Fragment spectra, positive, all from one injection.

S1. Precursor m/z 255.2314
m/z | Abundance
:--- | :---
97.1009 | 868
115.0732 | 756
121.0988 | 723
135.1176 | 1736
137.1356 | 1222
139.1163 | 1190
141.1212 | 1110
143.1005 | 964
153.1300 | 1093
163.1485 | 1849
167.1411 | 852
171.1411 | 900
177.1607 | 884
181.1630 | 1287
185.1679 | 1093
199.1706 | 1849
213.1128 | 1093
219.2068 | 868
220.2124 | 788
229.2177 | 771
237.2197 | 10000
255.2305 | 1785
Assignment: C16H31O2+; most likely C16H30O2 as [M+H]+. No structure assigned. RT 1.2 min.
Peak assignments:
97.1009: C7H13+ (C9H18O2 lost)
135.1176: C10H15+ (C6H16O2 lost)
199.1706: C12H23O2+ (C4H8 lost)
229.2177: C14H29O2+ (C2H2 lost)
237.2197: C16H29O+ (H2O lost)
255.2305: precursor

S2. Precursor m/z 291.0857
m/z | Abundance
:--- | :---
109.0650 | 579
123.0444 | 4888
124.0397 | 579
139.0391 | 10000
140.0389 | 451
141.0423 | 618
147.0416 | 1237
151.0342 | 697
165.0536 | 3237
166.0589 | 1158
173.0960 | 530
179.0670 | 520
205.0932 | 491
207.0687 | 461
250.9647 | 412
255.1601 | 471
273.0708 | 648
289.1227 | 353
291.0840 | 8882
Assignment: [M+H]+, C15H14O6, O1c2cc(O)cc(O)c2CC(O)C1c1ccc(O)c(O)c1, epicatechin [level 2] Could also be 3`,4,4`,5,7-Pentahydroxyflavan (Oc1cc(O)c2c(c1)OC(c1ccc(O)c(O)c1)CC2O). RT 2.0 min.
Peak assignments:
123.0444: C7H7O2+ (C8H8O4 lost)
139.0391: C7H7O3+ (C8H8O3 lost)
165.0536: C9H9O3+ (C6H6O3 lost)
291.0840: precursor

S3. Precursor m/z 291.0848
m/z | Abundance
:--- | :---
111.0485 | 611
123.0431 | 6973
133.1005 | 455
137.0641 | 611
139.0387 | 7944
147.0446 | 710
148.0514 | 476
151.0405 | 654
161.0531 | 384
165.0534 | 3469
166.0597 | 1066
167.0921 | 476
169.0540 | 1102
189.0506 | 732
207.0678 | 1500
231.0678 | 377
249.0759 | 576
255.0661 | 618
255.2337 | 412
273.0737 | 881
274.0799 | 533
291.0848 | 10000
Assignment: [M+H]+ of C15H14O6. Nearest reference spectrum epicatechin, Oc1cc(O)c2c(c1)OC(c1ccc(O)c(O)c1)C(O)C2; the fit is partial, so an isomer is as likely. Alternative with the same formula: 3`,4,4`,5,7-Pentahydroxyflavan (Oc1cc(O)c2c(c1)OC(c1ccc(O)c(O)c1)CC2O). Compound class: Flavonoids. RT 2.1 min.
Peak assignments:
123.0431: C7H7O2+ (C8H8O4 lost)
139.0387: C7H7O3+ (C8H8O3 lost)
147.0446: C9H7O2+ (C6H8O4 lost)
165.0534: C9H9O3+ (C6H6O3 lost)
249.0759: C13H13O5+ (C2H2O lost)
273.0737: C15H13O5+ (H2O lost)
291.0848: precursor

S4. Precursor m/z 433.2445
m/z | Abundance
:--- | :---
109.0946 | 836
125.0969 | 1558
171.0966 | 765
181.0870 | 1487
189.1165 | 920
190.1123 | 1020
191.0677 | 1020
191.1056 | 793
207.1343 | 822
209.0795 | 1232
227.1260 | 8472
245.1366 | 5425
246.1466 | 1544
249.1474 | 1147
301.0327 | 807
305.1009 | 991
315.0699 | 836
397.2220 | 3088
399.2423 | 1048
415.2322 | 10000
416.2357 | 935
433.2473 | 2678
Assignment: Ion formula probably C21H37O9+. RT 4.4 min.
Peak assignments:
125.0969: C8H13O+
181.0870: C10H13O3+
191.1056: C12H15O2+
209.0795: C11H13O4+
227.1260: C12H19O4+
245.1366: C12H21O5+ (C9H16O4 lost)
397.2220: C21H33O7+ (2 H2O lost)
415.2322: C21H35O8+ (H2O lost)
433.2473: precursor

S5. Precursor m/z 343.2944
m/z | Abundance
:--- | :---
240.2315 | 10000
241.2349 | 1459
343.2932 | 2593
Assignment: Composition C19H39N2O3+; not identified further. Class: Carboxylic acids and derivatives. RT 4.6 min.
Peak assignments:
240.2315: C15H30NO+ (C4H9NO2 lost)
343.2932: precursor

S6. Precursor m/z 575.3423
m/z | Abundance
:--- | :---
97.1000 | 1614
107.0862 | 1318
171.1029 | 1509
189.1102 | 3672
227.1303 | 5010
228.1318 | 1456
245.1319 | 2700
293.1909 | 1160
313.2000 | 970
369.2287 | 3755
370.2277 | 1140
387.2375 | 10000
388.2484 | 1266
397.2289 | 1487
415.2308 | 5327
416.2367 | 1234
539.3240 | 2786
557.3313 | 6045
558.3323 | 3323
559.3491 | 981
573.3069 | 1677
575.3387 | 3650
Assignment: C29H51O11+; most likely C29H50O11 as [M+H]+. No structure assigned. Class: Glycerolipids. RT 5.2 min.
Peak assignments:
97.1000: C7H13+
107.0862: C8H11+
245.1319: C19H17+
293.1909: C21H25O+
313.2000: C17H29O5+
369.2287: C20H33O6+
387.2375: C20H35O7+ (C9H16O4 lost)
415.2308: C21H35O8+ (C8H16O3 lost)
539.3240: C29H47O9+ (2 H2O lost)
557.3313: C29H49O10+ (H2O lost)
575.3387: precursor

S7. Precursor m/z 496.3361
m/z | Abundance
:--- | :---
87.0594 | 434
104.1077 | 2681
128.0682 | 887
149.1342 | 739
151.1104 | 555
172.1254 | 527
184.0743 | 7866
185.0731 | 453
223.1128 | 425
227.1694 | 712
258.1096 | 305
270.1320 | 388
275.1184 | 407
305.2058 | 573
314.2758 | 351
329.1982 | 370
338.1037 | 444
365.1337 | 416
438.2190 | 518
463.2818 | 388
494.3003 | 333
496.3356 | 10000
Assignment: Level 3: LPC 16:0 | C24H50NO7P | [M+H]+. RT 5.9 min.
Peak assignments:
104.1077: C5H14NO+
151.1104: C10H15O+
223.1128: C16H15O+
496.3356: precursor

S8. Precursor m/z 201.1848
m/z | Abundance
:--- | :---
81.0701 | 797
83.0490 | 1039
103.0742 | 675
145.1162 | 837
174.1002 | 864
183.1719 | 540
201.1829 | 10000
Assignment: C12H25O2+; most likely C12H24O2 as [M+H]+. No structure assigned. RT 6.3 min.
Ranked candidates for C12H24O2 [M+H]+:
0.30 Nonanal propyleneglycol acetal, CCCCCCCCC1OCC(C)O1
0.09 Dodecanoic acid, CCCCCCCCCCCC(=O)O
0.08 Methyl undecanoate, CCCCCCCCCCC(=O)OC
0.53 something else
Peak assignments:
81.0701: C6H9+ (C6H16O2 lost)
83.0490: C5H7O+ (C7H18O lost)
103.0742: C5H11O2+ (C7H14 lost)
201.1829: precursor

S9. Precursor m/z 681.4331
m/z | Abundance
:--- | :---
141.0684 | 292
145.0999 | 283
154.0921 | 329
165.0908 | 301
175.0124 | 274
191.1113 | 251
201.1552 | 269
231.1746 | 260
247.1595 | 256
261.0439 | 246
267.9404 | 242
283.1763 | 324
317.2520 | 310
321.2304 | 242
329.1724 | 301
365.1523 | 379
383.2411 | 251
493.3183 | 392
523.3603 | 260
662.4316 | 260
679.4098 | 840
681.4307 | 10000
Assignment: Not annotated. RT 6.8 min.

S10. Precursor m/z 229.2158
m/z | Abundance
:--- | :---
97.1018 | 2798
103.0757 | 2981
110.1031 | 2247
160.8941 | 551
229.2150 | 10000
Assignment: Composition C14H29O2+; not identified further. RT 6.9 min.
Peak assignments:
97.1018: C7H13+ (C7H16O2 lost)
103.0757: C5H11O2+ (C9H18 lost)
229.2150: precursor

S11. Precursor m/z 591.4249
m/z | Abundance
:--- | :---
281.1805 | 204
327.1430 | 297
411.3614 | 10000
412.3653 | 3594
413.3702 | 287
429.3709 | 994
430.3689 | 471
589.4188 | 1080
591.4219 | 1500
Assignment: C35H59O7+; most likely C35H58O7 as [M+H]+. No structure assigned. RT 7.3 min.
Ranked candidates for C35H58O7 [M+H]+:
0.47 CCC(CCC(C)C1CCC2C3C(=O)C=C4CC(OC5OC(CO)C(O)C(O)C5O)CCC4(C)C3CCC12C)C(C)C
0.53 something else
Peak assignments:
411.3614: C29H47O+ (C6H12O6 lost)
429.3709: C29H49O2+ (C6H10O5 lost)

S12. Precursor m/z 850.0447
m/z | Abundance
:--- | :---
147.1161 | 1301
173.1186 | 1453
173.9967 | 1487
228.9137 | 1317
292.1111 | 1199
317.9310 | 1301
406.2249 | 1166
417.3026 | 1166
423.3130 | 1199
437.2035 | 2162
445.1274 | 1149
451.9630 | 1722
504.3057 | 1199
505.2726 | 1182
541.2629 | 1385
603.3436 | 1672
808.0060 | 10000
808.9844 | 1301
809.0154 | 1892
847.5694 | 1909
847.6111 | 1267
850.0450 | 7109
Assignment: No annotation. RT 7.8 min.

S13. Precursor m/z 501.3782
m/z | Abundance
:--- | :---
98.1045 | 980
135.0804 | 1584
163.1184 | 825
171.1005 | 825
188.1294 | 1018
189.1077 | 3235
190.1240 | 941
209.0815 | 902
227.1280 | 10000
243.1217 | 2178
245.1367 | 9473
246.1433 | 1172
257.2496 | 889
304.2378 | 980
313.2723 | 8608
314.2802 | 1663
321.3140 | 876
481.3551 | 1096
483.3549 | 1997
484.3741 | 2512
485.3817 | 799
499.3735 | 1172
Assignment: Composition C28H53O7+; not identified further. This ion alone may not settle the call. RT 7.8 min.
Peak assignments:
135.0804: C9H11O+
171.1005: C9H15O3+
209.0815: C11H13O4+
227.1280: C12H19O4+
243.1217: C12H19O5+
245.1367: C12H21O5+
313.2723: C19H37O3+ (C9H16O4 lost)
321.3140: C22H41O+ (C6H12O6 lost)

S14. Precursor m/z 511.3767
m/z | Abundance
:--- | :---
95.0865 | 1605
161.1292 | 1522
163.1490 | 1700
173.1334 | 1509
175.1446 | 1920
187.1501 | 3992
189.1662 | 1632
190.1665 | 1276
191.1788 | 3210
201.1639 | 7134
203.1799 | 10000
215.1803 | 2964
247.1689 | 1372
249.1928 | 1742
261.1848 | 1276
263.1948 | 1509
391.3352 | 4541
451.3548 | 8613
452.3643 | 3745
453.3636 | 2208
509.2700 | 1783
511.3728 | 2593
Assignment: Composition C33H51O4+; not identified further. Class: Prenol lipids. RT 8.1 min.
Peak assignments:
95.0865: C7H11+
163.1490: C12H19+
173.1334: C13H17+
191.1788: C14H23+
201.1639: C15H21+
203.1799: C15H23+
215.1803: C16H23+
247.1689: C16H23O2+
261.1848: C17H25O2+
391.3352: C29H43+ (C4H8O4 lost)
451.3548: C31H47O2+ (C2H4O2 lost)
511.3728: precursor

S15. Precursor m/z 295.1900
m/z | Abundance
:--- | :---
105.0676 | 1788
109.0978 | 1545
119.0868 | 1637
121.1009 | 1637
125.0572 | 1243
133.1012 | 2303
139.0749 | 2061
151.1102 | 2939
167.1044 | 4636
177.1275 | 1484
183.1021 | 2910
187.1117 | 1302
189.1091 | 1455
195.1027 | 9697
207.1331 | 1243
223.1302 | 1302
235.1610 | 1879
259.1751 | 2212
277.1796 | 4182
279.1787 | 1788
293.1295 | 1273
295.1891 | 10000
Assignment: Composition C17H27O4+; not identified further. RT 8.8 min.
Peak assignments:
121.1009: C9H13+ (C8H14O4 lost)
133.1012: C10H13+ (C7H14O4 lost)
139.0749: C8H11O2+ (C9H16O2 lost)
151.1102: C10H15O+ (C7H12O3 lost)
177.1275: C12H17O+ (C5H10O3 lost)
183.1021: C10H15O3+ (C7H12O lost)
195.1027: C11H15O3+ (C6H12O lost)
277.1796: C17H25O3+ (H2O lost)
295.1891: precursor

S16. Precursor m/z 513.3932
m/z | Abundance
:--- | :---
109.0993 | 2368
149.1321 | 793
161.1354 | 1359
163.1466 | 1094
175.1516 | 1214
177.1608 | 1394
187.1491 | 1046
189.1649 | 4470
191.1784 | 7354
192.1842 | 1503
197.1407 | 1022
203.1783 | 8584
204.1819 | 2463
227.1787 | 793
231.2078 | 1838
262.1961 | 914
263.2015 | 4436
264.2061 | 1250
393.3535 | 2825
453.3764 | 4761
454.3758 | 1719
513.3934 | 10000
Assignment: Composition C33H53O4+; not identified further. RT 9.0 min.
Peak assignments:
149.1321: C11H17+
163.1466: C12H19+
187.1491: C14H19+
189.1649: C14H21+
191.1784: C14H23+
203.1783: C15H23+
227.1787: C17H23+
263.2015: C17H27O2+
393.3535: C29H45+ (C4H8O4 lost)
513.3934: precursor

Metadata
Acquired on: maXis
This injection: run type: blank
Dataset: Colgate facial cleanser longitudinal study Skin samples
Tags: Facial cleanser, skin, temporal
